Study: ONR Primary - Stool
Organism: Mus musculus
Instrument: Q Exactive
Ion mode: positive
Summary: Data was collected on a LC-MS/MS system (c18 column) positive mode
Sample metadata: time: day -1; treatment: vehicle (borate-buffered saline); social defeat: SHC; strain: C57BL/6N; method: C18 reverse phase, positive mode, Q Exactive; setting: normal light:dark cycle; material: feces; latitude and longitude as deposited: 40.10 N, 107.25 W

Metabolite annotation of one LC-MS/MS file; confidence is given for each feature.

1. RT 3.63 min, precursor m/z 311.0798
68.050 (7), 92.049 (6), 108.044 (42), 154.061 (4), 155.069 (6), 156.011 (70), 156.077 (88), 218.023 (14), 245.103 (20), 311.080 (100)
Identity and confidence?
Neutral formula C12H14N4O4S ([M+H]+); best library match Sulfadimethoxine, SMILES c1(NS(=O)(=O)c2ccc(N)cc2)cc(OC)nc(OC)n1. Compound class: Benzenoids > Benzene and substituted derivatives.
Fragment ions: 92.049: C6H6N+ from *c1ccc(N)cc1; 108.044: C6H6NO+; 154.061: C6H8N3O2+ from *Nc1cc(OC)nc(OC)n1; 156.011: C6H6NO2S+ from *S(=O)(=O)c1ccc(N)cc1; 156.077: C6H10N3O2+ from *Nc1cc(OC)nc(OC)n1; 218.023: C6H8N3O4S+ from *S(=O)(=O)Nc1cc(OC)nc(OC)n1; 245.103: C12H13N4O2+; 311.080: C12H15N4O4S+ precursor

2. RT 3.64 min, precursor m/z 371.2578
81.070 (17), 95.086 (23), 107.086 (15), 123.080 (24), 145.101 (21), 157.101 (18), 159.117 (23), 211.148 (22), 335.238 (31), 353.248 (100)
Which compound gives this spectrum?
Composition C24H35O3+; not identified further. Likely class: Steroids and steroid derivatives.
Fragment ions: 81.070: C6H9+; 95.086: C7H11+; 107.086: C8H11+; 123.080: C8H11O+; 145.101: C11H13+; 157.101: C12H13+; 159.117: C12H15+; 211.148: C16H19+; 335.238: C24H31O+; 353.248: C24H33O2+

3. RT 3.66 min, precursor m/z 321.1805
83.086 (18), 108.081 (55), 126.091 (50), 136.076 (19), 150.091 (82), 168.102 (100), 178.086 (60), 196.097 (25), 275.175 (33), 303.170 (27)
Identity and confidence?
Likely formula C17H24N2O4 ([M+H]+, ion C17H25N2O4+).
Fragment ions: 83.086: C6H11+; 108.081: C7H10N+; 126.091: C7H12NO+; 136.076: C8H10NO+; 150.091: C9H12NO+; 168.102: C9H14NO2+; 178.086: C10H12NO2+; 196.097: C10H14NO3+; 275.175: C16H23N2O2+; 303.170: C17H23N2O3+

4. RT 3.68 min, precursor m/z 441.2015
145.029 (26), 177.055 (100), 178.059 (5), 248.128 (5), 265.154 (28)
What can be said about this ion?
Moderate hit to Diferuloyl putrescine, Oc1ccc(C=CC(=O)NCCCCNC(=O)C=Cc2ccc(O)c(OC)c2)cc1OC; C24H28N2O6 as [M+H]+. The formula is firmer than the structure. Class: Benzenoids > Phenols.
Fragment ions: 145.029: C9H5O2+; 177.055: C10H9O3+; 248.128: C14H18NO3+; 265.154: C14H21N2O3+

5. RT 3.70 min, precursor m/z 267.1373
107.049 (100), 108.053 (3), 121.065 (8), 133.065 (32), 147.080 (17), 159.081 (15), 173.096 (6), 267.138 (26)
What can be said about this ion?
Composition C18H19O2+; not identified further.
Fragment ions: 107.049: C7H7O+; 121.065: C8H9O+; 133.065: C9H9O+; 147.080: C10H11O+; 159.081: C11H11O+; 173.096: C12H13O+; 267.138: C18H19O2+ precursor

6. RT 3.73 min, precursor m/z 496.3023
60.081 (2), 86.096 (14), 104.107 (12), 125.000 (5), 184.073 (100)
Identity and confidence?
Lipid PC 15:0 (C23H46NO8P, [M+H]+); chains and positions are not fixed.
Fragment ions: 86.096: C5H12N+; 104.107: C5H14NO+; 125.000: C2H6O4P+; 184.073: C5H15NO4P+

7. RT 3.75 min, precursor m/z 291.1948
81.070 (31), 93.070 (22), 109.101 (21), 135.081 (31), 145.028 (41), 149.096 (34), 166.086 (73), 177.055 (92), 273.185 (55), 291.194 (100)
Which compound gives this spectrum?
Composition C18H27O3+; not identified further.
Fragment ions: 81.070: C6H9+; 93.070: C7H9+; 109.101: C8H13+; 135.081: C9H11O+; 145.028: C9H5O2+; 149.096: C10H13O+; 177.055: C10H9O3+; 273.185: C18H25O2+; 291.194: C18H27O3+ precursor

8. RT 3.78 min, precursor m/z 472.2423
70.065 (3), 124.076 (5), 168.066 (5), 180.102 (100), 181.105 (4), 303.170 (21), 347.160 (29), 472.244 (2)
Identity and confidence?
Unassigned.

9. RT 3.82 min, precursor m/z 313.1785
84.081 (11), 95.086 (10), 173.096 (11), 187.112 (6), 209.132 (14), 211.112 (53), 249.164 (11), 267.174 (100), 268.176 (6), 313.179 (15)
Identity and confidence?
The ion is best explained as C20H25O3+.
Fragment ions: 95.086: C7H11+; 173.096: C12H13O+; 187.112: C13H15O+; 209.132: C16H17+; 211.112: C15H15O+; 249.164: C19H21+; 267.174: C19H23O+; 313.179: C20H25O3+ precursor

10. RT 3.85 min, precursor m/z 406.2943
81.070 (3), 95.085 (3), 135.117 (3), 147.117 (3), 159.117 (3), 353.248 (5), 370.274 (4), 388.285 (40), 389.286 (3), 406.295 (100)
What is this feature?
Level 3: related to the [M+H]+ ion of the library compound, COC(=O)CCC(C)C1CCC2C3CC(=O)C4CC(O)CCC4(C)C3CCC12C, with +N -CH (+0.9952 Da). So [M+H]+ of C24H39NO4. The scaffold is a hypothesis.
Fragment ions: 81.070: C6H9+; 95.085: C7H11+; 135.117: C10H15+; 147.117: C11H15+; 159.117: C12H15+; 370.274: C24H36NO2+; 388.285: C24H38NO3+; 406.295: C24H40NO4+ precursor

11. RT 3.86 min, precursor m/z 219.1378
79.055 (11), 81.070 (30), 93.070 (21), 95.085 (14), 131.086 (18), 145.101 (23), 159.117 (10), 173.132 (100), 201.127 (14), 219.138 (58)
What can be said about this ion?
Likely formula C14H18O2 ([M+H]+, ion C14H19O2+).
Fragment ions: 79.055: C6H7+; 81.070: C6H9+; 93.070: C7H9+; 95.085: C7H11+; 131.086: C10H11+; 145.101: C11H13+; 159.117: C12H15+; 173.132: C13H17+; 201.127: C14H17O+; 219.138: C14H19O2+ precursor

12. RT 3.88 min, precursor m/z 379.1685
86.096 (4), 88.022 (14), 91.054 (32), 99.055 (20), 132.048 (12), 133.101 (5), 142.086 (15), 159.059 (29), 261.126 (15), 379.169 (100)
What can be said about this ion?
Composition C19H27N2O4S+; not identified further.
Fragment ions: 86.096: C5H12N+; 88.022: C3H6NS+; 91.054: C7H7+; 99.055: C4H7N2O+; 132.048: C5H10NOS+; 133.101: C10H13+; 142.086: C7H12NO2+; 159.059: C6H11N2OS+; 261.126: C11H21N2O3S+; 379.169: C19H27N2O4S+ precursor
Structure candidates for C19H28N2O5S [M+H-H2O]+, most likely first: 0.13 CC(C)(CO)C(O)C(=O)NCCC(=O)NCCSC(=O)Cc1ccccc1 (in silico); 0.87 not listed

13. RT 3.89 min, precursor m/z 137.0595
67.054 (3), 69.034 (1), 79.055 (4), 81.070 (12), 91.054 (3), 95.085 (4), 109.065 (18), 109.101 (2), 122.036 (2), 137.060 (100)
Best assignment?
Composition C8H9O2+; not identified further.
Fragment ions: 67.054: C5H7+; 69.034: C4H5O+; 79.055: C6H7+; 81.070: C6H9+; 91.054: C7H7+; 109.065: C7H9O+; 122.036: C7H6O2+•; 137.060: C8H9O2+ precursor

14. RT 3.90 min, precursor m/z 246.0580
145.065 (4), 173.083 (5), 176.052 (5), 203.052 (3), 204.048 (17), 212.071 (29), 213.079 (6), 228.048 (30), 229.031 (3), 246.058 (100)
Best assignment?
Likely formula C13H11NO2S ([M+H]+, ion C13H12NO2S+).
Fragment ions: 145.065: C10H9O+; 173.083: C11H11NO+•; 176.052: C10H10NS+; 203.052: C12H11OS+; 204.048: C11H10NOS+; 212.071: C13H10NO2+; 213.079: C13H11NO2+•; 228.048: C13H10NOS+; 229.031: C13H9O2S+; 246.058: C13H12NO2S+ precursor

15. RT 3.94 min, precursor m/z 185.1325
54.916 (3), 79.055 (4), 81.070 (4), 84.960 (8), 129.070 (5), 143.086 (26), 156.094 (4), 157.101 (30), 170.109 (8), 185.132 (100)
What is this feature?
Composition C14H17+; not identified further.
Fragment ions: 79.055: C6H7+; 81.070: C6H9+; 129.070: C10H9+; 143.086: C11H11+; 156.094: C12H12+•; 157.101: C12H13+; 170.109: C13H14+•; 185.132: C14H17+ precursor

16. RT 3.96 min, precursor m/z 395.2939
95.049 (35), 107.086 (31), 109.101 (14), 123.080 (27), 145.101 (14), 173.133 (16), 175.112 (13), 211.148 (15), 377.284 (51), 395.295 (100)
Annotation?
Composition C27H39O2+; not identified further.
Fragment ions: 95.049: C6H7O+; 107.086: C8H11+; 109.101: C8H13+; 123.080: C8H11O+; 145.101: C11H13+; 173.133: C13H17+; 175.112: C12H15O+; 211.148: C16H19+; 377.284: C27H37O+; 395.295: C27H39O2+ precursor
Structure candidates, most likely first: 0.11 Calcipotriol, C=C1C(=CC=C2CCCC3(C)C2CCC3C(C)C=CC(O)C2CC2)CC(O)CC1O as [M+H-H2O]+; 0.07 CC(=O)C=CC(C)=CC(C)C1CCC2C(=CC=C3CC(O)CC(O)C3)CCCC21C as [M+H-H2O]+; 0.04 C=C1CCC(O)CC1=CC=C1CCCC2(C)C(C(C)CC#CC(C)(C)O)=CCC12 as [M+H]+; 0.03 23S,25-dihydroxy-24-oxocholecalciferol, C=C1CCC(O)CC1=CC=C1CCCC2(C)C1CCC2C(C)CC(O)C(=O)C(C)(C)O as [M+H-2H2O]+; 0.75 not listed

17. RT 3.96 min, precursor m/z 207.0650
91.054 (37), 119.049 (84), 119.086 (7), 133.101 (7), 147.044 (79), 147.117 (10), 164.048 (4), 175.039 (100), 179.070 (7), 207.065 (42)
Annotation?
[M+H-H2O]+, C11H12O5, COc1cc(C=CC(=O)O)cc(OC)c1O, Sinapic acid [level 2]. Compound class: Phenylpropanoids and polyketides > Cinnamic acids and derivatives.
Fragment ions: 91.054: C7H7+ benzyl/tropylium; 119.049: C8H7O+; 147.044: C9H7O2+ coumaroyl acylium; 175.039: C10H7O3+; 179.070: C10H11O3+; 207.065: C11H11O4+ precursor

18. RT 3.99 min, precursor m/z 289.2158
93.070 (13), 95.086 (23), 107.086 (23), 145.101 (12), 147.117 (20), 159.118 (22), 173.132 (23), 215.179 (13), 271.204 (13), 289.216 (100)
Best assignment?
Composition C19H29O2+; not identified further.
Fragment ions: 93.070: C7H9+; 95.086: C7H11+; 107.086: C8H11+; 145.101: C11H13+; 147.117: C11H15+; 159.118: C12H15+; 173.132: C13H17+; 215.179: C16H23+; 289.216: C19H29O2+ precursor
Structure candidates for C19H28O2 [M+H]+, most likely first: 0.20 androstanedione, CC12CCC3C(CCC4CC(=O)CCC43C)C1CCC2=O; 0.80 not listed

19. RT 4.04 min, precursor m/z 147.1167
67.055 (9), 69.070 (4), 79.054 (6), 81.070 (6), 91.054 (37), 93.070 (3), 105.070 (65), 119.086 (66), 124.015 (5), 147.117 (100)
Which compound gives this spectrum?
Composition C11H15+; not identified further.
Fragment ions: 67.055: C5H7+; 69.070: C5H9+; 79.054: C6H7+; 81.070: C6H9+; 91.054: C7H7+; 93.070: C7H9+; 105.070: C8H9+; 119.086: C9H11+; 147.117: C11H15+ precursor

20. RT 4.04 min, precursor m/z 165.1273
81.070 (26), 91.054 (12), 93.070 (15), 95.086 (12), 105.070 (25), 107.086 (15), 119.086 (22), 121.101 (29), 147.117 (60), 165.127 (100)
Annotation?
Composition C11H17O+; not identified further. Likely class: Organooxygen compounds.
Fragment ions: 81.070: C6H9+; 91.054: C7H7+; 93.070: C7H9+; 95.086: C7H11+; 105.070: C8H9+; 107.086: C8H11+; 119.086: C9H11+; 121.101: C9H13+; 147.117: C11H15+; 165.127: C11H17O+ precursor
